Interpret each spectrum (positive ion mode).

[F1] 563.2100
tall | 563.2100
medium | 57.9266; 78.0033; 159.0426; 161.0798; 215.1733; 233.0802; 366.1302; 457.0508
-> No confident match or formula. Observed at 0.7 min.

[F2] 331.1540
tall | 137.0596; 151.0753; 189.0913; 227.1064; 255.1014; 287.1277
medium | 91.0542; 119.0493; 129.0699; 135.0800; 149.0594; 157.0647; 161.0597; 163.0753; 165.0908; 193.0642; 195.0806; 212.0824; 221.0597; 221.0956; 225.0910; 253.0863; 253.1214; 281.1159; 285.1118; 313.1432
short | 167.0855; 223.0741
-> Ion formula C19H23O5+; adduct and structure open. Observed at 1.0 min.
Assigned peaks: 313.1432: C19H21O4+; 287.1277: C17H19O4+; 285.1118: C17H17O4+; 255.1014: C16H15O3+; 253.1214: C17H17O2+; 253.0863: C16H13O3+; 227.1064: C15H15O2+; 225.0910: C15H13O2+; 221.0956: C16H13O+; 195.0806: C14H11O+; 189.0913: C12H13O2+; 167.0855: C13H11+; 165.0908: C10H13O2+; 163.0753: C10H11O2+; 161.0597: C10H9O2+; 157.0647: C11H9O+; 151.0753: C9H11O2+; 149.0594: C9H9O2+; 137.0596: C8H9O2+; 135.0800: C9H11O+; 129.0699: C10H9+; 119.0493: C8H7O+; 91.0542: C7H7+

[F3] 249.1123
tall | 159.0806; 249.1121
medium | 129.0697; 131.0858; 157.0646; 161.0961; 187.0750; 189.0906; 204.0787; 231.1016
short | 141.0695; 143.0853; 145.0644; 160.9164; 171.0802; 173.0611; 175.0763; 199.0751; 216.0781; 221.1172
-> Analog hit: 1-[3-hydroxy-2-(2-hydroxypropan-2-yl)-2,3-dihydro-1-benzofuran-5-yl]ethanone | CC(=O)c1ccc2c(c1)C(O)C(C(C)(C)O)O2 | [M+H-H2O]+ | delta +30.0106 | +CH2O. That gives C14H17O4+. Treat the relationship as a lead only. Observed at 0.8 min.
Assigned peaks: 249.1121: precursor; 231.1016: C14H15O3+; 216.0781: C13H12O3+•; 204.0787: C12H12O3+•; 199.0751: C13H11O2+; 189.0906: C12H13O2+; 187.0750: C12H11O2+; 171.0802: C12H11O+; 161.0961: C11H13O+; 159.0806: C11H11O+; 157.0646: C11H9O+; 145.0644: C10H9O+; 141.0695: C11H9+; 131.0858: C10H11+; 129.0697: C10H9+

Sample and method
MS platform: Q Exactive
Study design: Benchmarking dataset of NIH natural product library plates pooled and run on a Q Exactive. Runs vary in in-source fragmentation energy and MS2 collision energy. No biological groups are compared.
Material: NIH natural products library pooled plates 8, 10, 18, 20, 28
Run type: standard
Dataset: IIN - Benchmarking dataset - NIH Natural Products - Dilutions and in-source fragmentation experiments
